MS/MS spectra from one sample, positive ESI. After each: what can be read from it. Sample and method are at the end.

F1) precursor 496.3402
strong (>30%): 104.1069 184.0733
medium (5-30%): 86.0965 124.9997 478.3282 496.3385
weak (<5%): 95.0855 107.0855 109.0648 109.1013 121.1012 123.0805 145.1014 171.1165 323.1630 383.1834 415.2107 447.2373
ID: LPC 16:0, C24H50NO7P, [M+H]+; lysophosphatidylcholine by its class-specific fragments. Observed at 614 s.
Assigned peaks: 86.0965: C5H12N+; 95.0855: C7H11+; 104.1069: C5H14NO+; 107.0855: C8H11+; 124.9997: C2H6O4P+; 184.0733: C5H15NO4P+; 478.3282: C24H49NO6P+ loss of H2O; 496.3385: C24H51NO7P+ precursor

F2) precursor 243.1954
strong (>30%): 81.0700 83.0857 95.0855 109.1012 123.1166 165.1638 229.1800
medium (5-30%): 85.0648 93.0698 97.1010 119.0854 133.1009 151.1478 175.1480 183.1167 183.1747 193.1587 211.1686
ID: Ion C14H27O3+, likely [M+H]+ of C14H26O3; structure open. (p = 0.97). Observed at 614 s.
Assigned peaks: 81.0700: C6H9+; 83.0857: C6H11+; 85.0648: C5H9O+; 93.0698: C7H9+; 95.0855: C7H11+; 97.1010: C7H13+; 109.1012: C8H13+; 119.0854: C9H11+; 123.1166: C9H15+; 133.1009: C10H13+; 151.1478: C11H19+ loss of C3H8O3; 165.1638: C12H21+ loss of C2H6O3; 175.1480: C13H19+ loss of CH8O3; 183.1747: C12H23O+ loss of C2H4O2; 193.1587: C13H21O+ loss of CH6O2; 211.1686: C13H23O2+ loss of CH4O; 229.1800: C13H25O3+ loss of CH2
Structure candidates for C14H26O3 [M+H]+, most likely first: methyl 8-oxotridecanoate, CCCCCC(=O)CCCCCCC(=O)OC (0.09); methyl 12-oxotridecanoate, COC(=O)CCCCCCCCCCC(C)=O (0.04); methyl 9-oxotridecanoate, CCCCC(=O)CCCCCCCC(=O)OC (0.04); none of these (0.83)

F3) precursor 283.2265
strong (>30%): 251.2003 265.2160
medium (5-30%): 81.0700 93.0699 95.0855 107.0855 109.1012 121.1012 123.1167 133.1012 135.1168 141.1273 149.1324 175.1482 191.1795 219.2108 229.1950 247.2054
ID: Level 3: related to FA 18:2;O, with -CH2 (-14.0157 Da). (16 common, 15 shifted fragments) Formula C17H30O3, [M+H]+. Treat the relationship as a lead only. Observed at 615 s.
Assigned peaks: 81.0700: C6H9+; 93.0699: C7H9+; 95.0855: C7H11+; 107.0855: C8H11+; 109.1012: C8H13+; 121.1012: C9H13+; 123.1167: C9H15+; 133.1012: C10H13+; 135.1168: C10H15+; 149.1324: C11H17+; 219.2108: C16H27+ loss of CH2O2 + H2O; 229.1950: C17H25+ loss of 3 H2O; 247.2054: C17H27O+ loss of 2 H2O; 265.2160: C17H29O2+ loss of H2O

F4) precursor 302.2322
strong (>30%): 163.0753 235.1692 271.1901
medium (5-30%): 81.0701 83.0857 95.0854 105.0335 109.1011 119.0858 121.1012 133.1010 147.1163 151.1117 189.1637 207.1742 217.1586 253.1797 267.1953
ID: Ion formula C16H32NO4+; adduct and structure open. (p = 1.00). Observed at 616 s.
Assigned peaks: 81.0701: C6H9+; 83.0857: C6H11+; 95.0854: C7H11+; 105.0335: C7H5O+; 109.1011: C8H13+; 119.0858: C9H11+; 121.1012: C9H13+; 133.1010: C10H13+; 147.1163: C11H15+; 151.1117: C10H15O+; 163.0753: C10H11O2+; 189.1637: C14H21+; 207.1742: C14H23O+ loss of C2H9NO3; 217.1586: C15H21O+ loss of CH11NO3; 235.1692: C15H23O2+ loss of CH9NO2; 253.1797: C15H25O3+ loss of CH7NO; 267.1953: C16H27O3+ loss of H2O + NH3; 271.1901: C15H27O4+ loss of CH5N

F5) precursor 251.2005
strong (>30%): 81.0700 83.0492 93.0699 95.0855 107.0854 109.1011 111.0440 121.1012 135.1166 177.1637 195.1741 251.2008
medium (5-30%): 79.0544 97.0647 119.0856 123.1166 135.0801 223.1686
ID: Ion formula C16H27O2+; adduct and structure open. (p = 1.00) May be an in-source fragment of F3. Observed at 617 s.
Assigned peaks: 79.0544: C6H7+; 81.0700: C6H9+; 83.0492: C5H7O+; 93.0699: C7H9+; 95.0855: C7H11+; 97.0647: C6H9O+; 107.0854: C8H11+; 109.1011: C8H13+; 111.0440: C6H7O2+; 119.0856: C9H11+; 121.1012: C9H13+; 123.1166: C9H15+; 135.0801: C9H11O+; 135.1166: C10H15+; 177.1637: C13H21+ loss of C3H6O2; 195.1741: C13H23O+ loss of C3H4O; 223.1686: C14H23O2+ loss of C2H4; 251.2008: C16H27O2+ precursor

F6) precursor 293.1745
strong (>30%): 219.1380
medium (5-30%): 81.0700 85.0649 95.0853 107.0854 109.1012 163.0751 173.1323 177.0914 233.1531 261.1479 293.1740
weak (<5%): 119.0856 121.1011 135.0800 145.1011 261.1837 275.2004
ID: Ion formula C17H25O4+; adduct and structure open. (p = 1.00). Observed at 617 s.
Assigned peaks: 81.0700: C6H9+; 85.0649: C5H9O+; 95.0853: C7H11+; 107.0854: C8H11+; 109.1012: C8H13+; 119.0856: C9H11+; 121.1011: C9H13+; 135.0800: C9H11O+; 145.1011: C11H13+; 163.0751: C10H11O2+; 173.1323: C13H17+; 177.0914: C11H13O2+; 219.1380: C14H19O2+ loss of C3H6O2; 233.1531: C15H21O2+ loss of C2H4O2; 261.1479: C16H21O3+ loss of CH4O; 293.1740: C17H25O4+ precursor

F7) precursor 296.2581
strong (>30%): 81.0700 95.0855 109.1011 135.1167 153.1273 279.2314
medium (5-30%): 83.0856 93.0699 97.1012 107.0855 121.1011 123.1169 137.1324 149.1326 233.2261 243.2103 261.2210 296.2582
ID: Ion formula C18H34NO2+; adduct and structure open. (p = 1.00). Observed at 618 s.
Assigned peaks: 81.0700: C6H9+; 83.0856: C6H11+; 93.0699: C7H9+; 95.0855: C7H11+; 97.1012: C7H13+; 107.0855: C8H11+; 109.1011: C8H13+; 121.1011: C9H13+; 123.1169: C9H15+; 135.1167: C10H15+; 137.1324: C10H17+; 149.1326: C11H17+; 153.1273: C10H17O+; 233.2261: C17H29+ loss of CH5NO2; 243.2103: C18H27+ loss of 2 H2O + NH3; 261.2210: C18H29O+ loss of H2O + NH3; 279.2314: C18H31O2+ loss of NH3; 296.2582: C18H34NO2+ precursor

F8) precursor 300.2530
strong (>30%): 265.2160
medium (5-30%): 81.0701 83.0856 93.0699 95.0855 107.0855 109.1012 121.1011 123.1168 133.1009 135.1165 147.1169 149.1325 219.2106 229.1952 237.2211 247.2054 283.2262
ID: Ion C17H34NO3+, likely [M+NH4]+ of C17H30O3; structure open. (p = 0.98). Observed at 618 s.
Assigned peaks: 81.0701: C6H9+; 83.0856: C6H11+; 93.0699: C7H9+; 95.0855: C7H11+; 107.0855: C8H11+; 109.1012: C8H13+; 121.1011: C9H13+; 123.1168: C9H15+; 133.1009: C10H13+; 135.1165: C10H15+; 147.1169: C11H15+; 149.1325: C11H17+; 219.2106: C16H27+ loss of CH7NO3; 229.1952: C17H25+ loss of H9NO3; 237.2211: C16H29O+ loss of CH5NO2; 247.2054: C17H27O+ loss of 2 H2O + NH3; 265.2160: C17H29O2+ loss of H2O + NH3; 283.2262: C17H31O3+ loss of NH3

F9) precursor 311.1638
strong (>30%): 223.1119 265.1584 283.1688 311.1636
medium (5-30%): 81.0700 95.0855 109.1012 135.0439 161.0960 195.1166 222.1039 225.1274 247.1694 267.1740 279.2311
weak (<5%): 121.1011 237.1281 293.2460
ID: Ion formula C20H23O3+; adduct and structure open. (p = 0.97). Observed at 619 s.
Assigned peaks: 81.0700: C6H9+; 95.0855: C7H11+; 109.1012: C8H13+; 121.1011: C9H13+; 135.0439: C8H7O2+; 161.0960: C11H13O+; 195.1166: C15H15+; 222.1039: C16H14O+•; 223.1119: C16H15O+ loss of C4H8O2; 225.1274: C16H17O+ loss of C4H6O2; 237.1281: C17H17O+ loss of C3H6O2; 265.1584: C19H21O+ loss of CH2O2; 267.1740: C19H23O+ loss of CO2; 283.1688: C19H23O2+ loss of CO; 311.1636: C20H23O3+ precursor

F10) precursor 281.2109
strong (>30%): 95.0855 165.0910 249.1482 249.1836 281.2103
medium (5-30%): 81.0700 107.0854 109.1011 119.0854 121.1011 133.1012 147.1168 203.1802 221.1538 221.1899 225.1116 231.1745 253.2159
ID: Ion formula C17H29O3+; adduct and structure open. (p = 1.00). Observed at 620 s.
Assigned peaks: 81.0700: C6H9+; 95.0855: C7H11+; 107.0854: C8H11+; 109.1011: C8H13+; 119.0854: C9H11+; 121.1011: C9H13+; 133.1012: C10H13+; 147.1168: C11H15+; 165.0910: C10H13O2+; 203.1802: C15H23+ loss of C2H6O3; 221.1538: C14H21O2+ loss of C3H8O; 221.1899: C15H25O+ loss of C2H4O2; 231.1745: C16H23O+ loss of CH6O2; 249.1836: C16H25O2+ loss of CH4O; 253.2159: C16H29O2+ loss of CO; 281.2103: C17H29O3+ precursor

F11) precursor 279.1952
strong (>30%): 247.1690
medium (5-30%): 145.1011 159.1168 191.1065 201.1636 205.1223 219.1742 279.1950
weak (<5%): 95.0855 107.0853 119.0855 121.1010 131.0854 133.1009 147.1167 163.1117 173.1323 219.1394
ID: Ion formula C17H27O3+; adduct and structure open. (p = 1.00). Observed at 621 s.
Assigned peaks: 131.0854: C10H11+; 145.1011: C11H13+; 159.1168: C12H15+; 191.1065: C12H15O2+ loss of C5H12O; 201.1636: C15H21+ loss of C2H6O3; 205.1223: C13H17O2+ loss of C4H10O; 219.1742: C15H23O+ loss of C2H4O2; 247.1690: C16H23O2+ loss of CH4O; 279.1950: C17H27O3+ precursor

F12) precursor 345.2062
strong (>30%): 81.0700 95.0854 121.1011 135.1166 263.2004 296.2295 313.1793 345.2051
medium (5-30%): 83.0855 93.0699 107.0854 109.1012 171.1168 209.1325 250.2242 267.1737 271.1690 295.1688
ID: Ion formula C21H29O4+; adduct and structure open. (p = 0.99). Observed at 621 s.
Assigned peaks: 81.0700: C6H9+; 83.0855: C6H11+; 93.0699: C7H9+; 95.0854: C7H11+; 107.0854: C8H11+; 109.1012: C8H13+; 121.1011: C9H13+; 135.1166: C10H15+; 171.1168: C13H15+; 209.1325: C16H17+; 263.2004: C17H27O2+ loss of C4H2O2; 267.1737: C19H23O+ loss of C2H6O3; 271.1690: C18H23O2+ loss of C3H6O2; 295.1688: C20H23O2+ loss of CH6O2; 313.1793: C20H25O3+ loss of CH4O; 345.2051: C21H29O4+ precursor

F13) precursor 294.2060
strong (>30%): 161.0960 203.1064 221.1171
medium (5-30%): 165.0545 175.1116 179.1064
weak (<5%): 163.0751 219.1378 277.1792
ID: Ion formula C17H28NO3+; adduct and structure open. Likely class: Benzene and substituted derivatives. (p = 1.00). Observed at 621 s.
Assigned peaks: 161.0960: C11H13O+; 165.0545: C9H9O3+; 175.1116: C12H15O+; 179.1064: C11H15O2+; 221.1171: C13H17O3+ loss of C4H11N

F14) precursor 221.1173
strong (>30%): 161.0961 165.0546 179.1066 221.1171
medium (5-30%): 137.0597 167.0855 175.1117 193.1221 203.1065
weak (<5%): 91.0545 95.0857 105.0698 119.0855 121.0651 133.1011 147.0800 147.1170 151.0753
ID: Ion formula C13H17O3+; adduct and structure open. (p = 1.00). Observed at 622 s.
Assigned peaks: 133.1011: C10H13+ loss of C3H4O3; 137.0597: C8H9O2+ loss of C5H8O; 161.0961: C11H13O+ loss of C2H4O2; 165.0546: C9H9O3+ loss of C4H8; 167.0855: C13H11+ loss of 3 H2O; 175.1117: C12H15O+ loss of CH2O2; 179.1066: C11H15O2+ loss of C2H2O; 193.1221: C12H17O2+ loss of CO; 203.1065: C13H15O2+ loss of H2O; 221.1171: C13H17O3+ precursor

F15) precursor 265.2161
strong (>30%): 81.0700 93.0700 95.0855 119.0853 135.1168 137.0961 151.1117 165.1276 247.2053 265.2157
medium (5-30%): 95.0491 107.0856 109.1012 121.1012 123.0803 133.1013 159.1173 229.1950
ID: Ion formula C17H29O2+; adduct and structure open. (p = 1.00). Observed at 625 s.
Assigned peaks: 81.0700: C6H9+; 93.0700: C7H9+; 95.0491: C6H7O+; 95.0855: C7H11+; 107.0856: C8H11+; 109.1012: C8H13+; 119.0853: C9H11+; 121.1012: C9H13+; 123.0803: C8H11O+; 133.1013: C10H13+; 135.1168: C10H15+; 137.0961: C9H13O+; 151.1117: C10H15O+; 165.1276: C11H17O+; 229.1950: C17H25+ loss of 2 H2O; 247.2053: C17H27O+ loss of H2O; 265.2157: C17H29O2+ precursor

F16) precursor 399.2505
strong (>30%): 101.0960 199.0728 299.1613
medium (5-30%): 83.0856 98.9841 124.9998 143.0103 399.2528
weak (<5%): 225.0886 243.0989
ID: [M+H]+ of Tri(butoxyethyl)phosphate (C18H39O7P); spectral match. CCCCOCCOP(=O)(OCCOCCCC)OCCOCCCC. (Organic acids and derivatives > Organic phosphoric acids and derivatives). Observed at 625 s.
Assigned peaks: 83.0856: C6H11+; 98.9841: H4O4P+; 101.0960: C6H13O+; 124.9998: C2H6O4P+; 143.0103: C2H8O5P+; 199.0728: C6H16O5P+; 225.0886: C8H18O5P+; 243.0989: C8H20O6P+; 299.1613: C12H28O6P+; 399.2528: C18H40O7P+ precursor

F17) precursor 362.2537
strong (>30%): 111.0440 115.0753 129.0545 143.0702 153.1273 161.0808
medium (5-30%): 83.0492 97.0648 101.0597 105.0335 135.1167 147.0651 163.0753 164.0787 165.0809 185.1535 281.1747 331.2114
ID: Ion C18H36NO6+, likely [M+NH4]+ of C18H32O6; structure open. Likely class: Fatty Acyls. (p = 0.99). Observed at 625 s.
Assigned peaks: 83.0492: C5H7O+; 97.0648: C6H9O+; 101.0597: C5H9O2+; 105.0335: C7H5O+; 111.0440: C6H7O2+; 115.0753: C6H11O2+; 129.0545: C6H9O3+; 135.1167: C10H15+; 143.0702: C7H11O3+; 147.0651: C6H11O4+; 153.1273: C10H17O+; 161.0808: C7H13O4+; 163.0753: C10H11O2+; 185.1535: C11H21O2+; 281.1747: C16H25O4+ loss of C2H11NO2; 331.2114: C17H31O6+ loss of CH5N

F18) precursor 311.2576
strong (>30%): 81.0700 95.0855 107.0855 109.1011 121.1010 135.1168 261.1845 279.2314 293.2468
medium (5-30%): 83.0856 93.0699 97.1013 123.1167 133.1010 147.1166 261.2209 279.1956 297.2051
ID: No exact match. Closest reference: FA 20:2 ([M+H]+ 309.2788), shifted by +1.9793 (+O -CH2). 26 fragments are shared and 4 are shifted. Formula C19H34O3, [M+H]+. The formula is firmer than the structure. Observed at 627 s.
Assigned peaks: 81.0700: C6H9+; 83.0856: C6H11+; 93.0699: C7H9+; 95.0855: C7H11+; 97.1013: C7H13+; 107.0855: C8H11+; 109.1011: C8H13+; 121.1010: C9H13+; 123.1167: C9H15+; 133.1010: C10H13+; 135.1168: C10H15+; 147.1166: C11H15+; 293.2468: C19H33O2+ loss of H2O

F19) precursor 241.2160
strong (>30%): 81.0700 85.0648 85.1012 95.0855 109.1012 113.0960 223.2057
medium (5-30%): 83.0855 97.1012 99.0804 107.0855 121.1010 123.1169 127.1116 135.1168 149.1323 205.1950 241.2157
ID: Ion formula C15H29O2+; adduct and structure open. Possibly formed in the source. (p = 1.00). Observed at 628 s.
Assigned peaks: 81.0700: C6H9+; 83.0855: C6H11+; 85.0648: C5H9O+; 85.1012: C6H13+; 95.0855: C7H11+; 97.1012: C7H13+; 99.0804: C6H11O+; 107.0855: C8H11+; 109.1012: C8H13+; 113.0960: C7H13O+; 121.1010: C9H13+; 123.1169: C9H15+; 127.1116: C8H15O+; 205.1950: C15H25+ loss of 2 H2O; 223.2057: C15H27O+ loss of H2O; 241.2157: C15H29O2+ precursor

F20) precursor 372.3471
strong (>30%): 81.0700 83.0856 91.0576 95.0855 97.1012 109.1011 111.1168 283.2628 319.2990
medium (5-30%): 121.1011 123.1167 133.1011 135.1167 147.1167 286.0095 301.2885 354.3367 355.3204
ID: Ion formula C22H46NO3+; adduct and structure open. (p = 1.00). Observed at 629 s.
Assigned peaks: 81.0700: C6H9+; 83.0856: C6H11+; 95.0855: C7H11+; 97.1012: C7H13+; 109.1011: C8H13+; 111.1168: C8H15+; 121.1011: C9H13+; 123.1167: C9H15+; 133.1011: C10H13+; 135.1167: C10H15+; 147.1167: C11H15+; 283.2628: C18H35O2+ loss of C4H11NO; 301.2885: C22H37+ loss of H9NO3; 319.2990: C22H39O+ loss of 2 H2O + NH3; 354.3367: C22H44NO2+ loss of H2O; 355.3204: C22H43O3+ loss of NH3

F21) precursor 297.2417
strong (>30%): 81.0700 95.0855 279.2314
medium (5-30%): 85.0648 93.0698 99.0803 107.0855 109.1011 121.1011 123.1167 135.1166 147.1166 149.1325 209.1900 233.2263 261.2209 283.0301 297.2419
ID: Ion formula C18H33O3+; adduct and structure open. (p = 1.00). Observed at 630 s.
Assigned peaks: 81.0700: C6H9+; 85.0648: C5H9O+; 93.0698: C7H9+; 95.0855: C7H11+; 99.0803: C6H11O+; 107.0855: C8H11+; 109.1011: C8H13+; 121.1011: C9H13+; 123.1167: C9H15+; 135.1166: C10H15+; 147.1166: C11H15+; 149.1325: C11H17+; 209.1900: C14H25O+ loss of C4H8O2; 233.2263: C17H29+ loss of CH2O2 + H2O; 261.2209: C18H29O+ loss of 2 H2O; 279.2314: C18H31O2+ loss of H2O; 297.2419: C18H33O3+ precursor

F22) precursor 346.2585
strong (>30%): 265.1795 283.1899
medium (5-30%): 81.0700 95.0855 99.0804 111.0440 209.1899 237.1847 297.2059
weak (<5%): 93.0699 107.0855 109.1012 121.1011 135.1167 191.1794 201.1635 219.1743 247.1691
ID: Ion C18H36NO5+, likely [M+NH4]+ of C18H32O5; structure open. (p = 0.99). Observed at 631 s.
Assigned peaks: 81.0700: C6H9+; 95.0855: C7H11+; 99.0804: C6H11O+; 109.1012: C8H13+; 111.0440: C6H7O2+; 121.1011: C9H13+; 209.1899: C14H25O+; 237.1847: C15H25O2+; 247.1691: C16H23O2+ loss of C2H13NO3; 265.1795: C16H25O3+ loss of C2H11NO2; 283.1899: C16H27O4+ loss of C2H9NO; 297.2059: C17H29O4+ loss of CH7NO

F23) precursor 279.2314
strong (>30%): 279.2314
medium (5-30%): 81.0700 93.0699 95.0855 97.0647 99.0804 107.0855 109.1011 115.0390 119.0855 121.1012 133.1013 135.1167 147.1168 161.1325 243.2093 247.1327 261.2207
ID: Ion formula C18H31O2+; adduct and structure open. (p = 1.00) Co-elutes with F18, which gives this ion as a fragment: possibly formed in the source. Observed at 631 s.
Assigned peaks: 81.0700: C6H9+; 93.0699: C7H9+; 95.0855: C7H11+; 97.0647: C6H9O+; 99.0804: C6H11O+; 107.0855: C8H11+; 109.1011: C8H13+; 119.0855: C9H11+; 121.1012: C9H13+; 133.1013: C10H13+; 135.1167: C10H15+; 147.1168: C11H15+; 161.1325: C12H17+; 243.2093: C18H27+ loss of 2 H2O; 261.2207: C18H29O+ loss of H2O; 279.2314: C18H31O2+ precursor

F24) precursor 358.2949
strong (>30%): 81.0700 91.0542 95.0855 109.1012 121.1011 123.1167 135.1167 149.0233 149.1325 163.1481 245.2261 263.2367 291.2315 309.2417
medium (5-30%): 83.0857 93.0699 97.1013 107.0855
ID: Ion C20H40NO4+, likely [M+NH4]+ of C20H36O4; structure open. (p = 0.97). Observed at 631 s.
Assigned peaks: 81.0700: C6H9+; 83.0857: C6H11+; 91.0542: C7H7+; 93.0699: C7H9+; 95.0855: C7H11+; 97.1013: C7H13+; 107.0855: C8H11+; 109.1012: C8H13+; 121.1011: C9H13+; 123.1167: C9H15+; 135.1167: C10H15+; 149.1325: C11H17+; 163.1481: C12H19+; 245.2261: C18H29+; 263.2367: C18H31O+ loss of C2H9NO3; 291.2315: C19H31O2+ loss of CH9NO2; 309.2417: C19H33O3+ loss of CH7NO

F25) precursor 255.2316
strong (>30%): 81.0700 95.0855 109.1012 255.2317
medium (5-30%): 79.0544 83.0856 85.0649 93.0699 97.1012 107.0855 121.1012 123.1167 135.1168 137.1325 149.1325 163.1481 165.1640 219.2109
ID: Ion formula C16H31O2+; adduct and structure open. (p = 1.00). Observed at 631 s.
Assigned peaks: 79.0544: C6H7+; 81.0700: C6H9+; 83.0856: C6H11+; 85.0649: C5H9O+; 93.0699: C7H9+; 95.0855: C7H11+; 97.1012: C7H13+; 107.0855: C8H11+; 109.1012: C8H13+; 121.1012: C9H13+; 123.1167: C9H15+; 135.1168: C10H15+; 137.1325: C10H17+; 165.1640: C12H21+ loss of C4H10O2; 219.2109: C16H27+ loss of 2 H2O; 255.2317: C16H31O2+ precursor

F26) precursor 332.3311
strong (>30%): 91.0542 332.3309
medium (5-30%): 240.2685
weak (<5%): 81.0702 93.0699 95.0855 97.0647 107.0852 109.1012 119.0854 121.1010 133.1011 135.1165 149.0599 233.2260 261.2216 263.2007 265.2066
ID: Benzyl-dimethyl-tetradecylammonium, CCCCCCCCCCCCCC[N+](C)(C)Cc1ccccc1 or a close isomer (C23H42N, [M]+). Likely class: Benzene and substituted derivatives. (p = 0.96). Observed at 633 s.
Assigned peaks: 91.0542: C7H7+; 240.2685: C16H34N+ loss of C7H8; 332.3309: C23H42N+ precursor
Structure candidates for C23H42N [M]+, most likely first: Benzyl-dimethyl-tetradecylammonium, CCCCCCCCCCCCCC[N+](C)(C)Cc1ccccc1 (0.96); none of these (0.04)

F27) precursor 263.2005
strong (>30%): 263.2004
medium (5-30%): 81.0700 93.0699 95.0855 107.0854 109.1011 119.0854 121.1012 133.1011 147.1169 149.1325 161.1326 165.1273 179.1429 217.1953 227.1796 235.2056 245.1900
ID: Ion formula C17H27O2+; adduct and structure open. (p = 1.00). Observed at 634 s.
Assigned peaks: 81.0700: C6H9+; 93.0699: C7H9+; 95.0855: C7H11+; 107.0854: C8H11+; 109.1011: C8H13+; 119.0854: C9H11+; 121.1012: C9H13+; 133.1011: C10H13+; 147.1169: C11H15+; 149.1325: C11H17+; 161.1326: C12H17+; 165.1273: C11H17O+ loss of C6H10O; 179.1429: C12H19O+ loss of C5H8O; 217.1953: C16H25+ loss of CH2O2; 227.1796: C17H23+ loss of 2 H2O; 235.2056: C16H27O+ loss of CO; 245.1900: C17H25O+ loss of H2O; 263.2004: C17H27O2+ precursor

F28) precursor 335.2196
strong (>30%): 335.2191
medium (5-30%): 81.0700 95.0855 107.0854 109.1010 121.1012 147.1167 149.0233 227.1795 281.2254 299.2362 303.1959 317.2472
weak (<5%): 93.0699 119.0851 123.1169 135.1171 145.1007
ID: Ion C18H32NaO4+, likely [M+Na]+ of C18H32O4; structure open. (p = 0.93). Observed at 634 s.
Assigned peaks: 81.0700: C6H9+; 93.0699: C7H9+; 95.0855: C7H11+; 107.0854: C8H11+; 109.1010: C8H13+; 119.0851: C9H11+; 121.1012: C9H13+; 123.1169: C9H15+; 135.1171: C10H15+; 145.1007: C11H13+; 147.1167: C11H15+; 227.1795: C17H23+; 335.2191: C18H32NaO4+ precursor

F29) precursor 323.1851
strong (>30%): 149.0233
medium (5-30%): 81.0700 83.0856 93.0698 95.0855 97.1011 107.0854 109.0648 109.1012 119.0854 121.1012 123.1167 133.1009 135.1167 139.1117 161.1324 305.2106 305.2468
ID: Ion C18H27O5+, likely [M+H]+ of C18H26O5; structure open. (p = 0.95). Observed at 635 s.
Assigned peaks: 81.0700: C6H9+; 83.0856: C6H11+; 93.0698: C7H9+; 95.0855: C7H11+; 97.1011: C7H13+; 107.0854: C8H11+; 109.0648: C7H9O+; 109.1012: C8H13+; 119.0854: C9H11+; 121.1012: C9H13+; 123.1167: C9H15+; 133.1009: C10H13+; 135.1167: C10H15+; 139.1117: C9H15O+; 149.0233: C8H5O3+; 161.1324: C12H17+

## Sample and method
Source given for the study: environmental samples
Instrument: Q Exactive
Study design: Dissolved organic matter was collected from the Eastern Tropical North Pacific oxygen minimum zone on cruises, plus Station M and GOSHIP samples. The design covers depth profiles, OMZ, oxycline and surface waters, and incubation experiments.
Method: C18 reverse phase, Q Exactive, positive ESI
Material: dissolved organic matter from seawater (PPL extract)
Extract: solid phase extraction (PPL), methanol
Study: Lab ETNP 2017 and 2018
Accession: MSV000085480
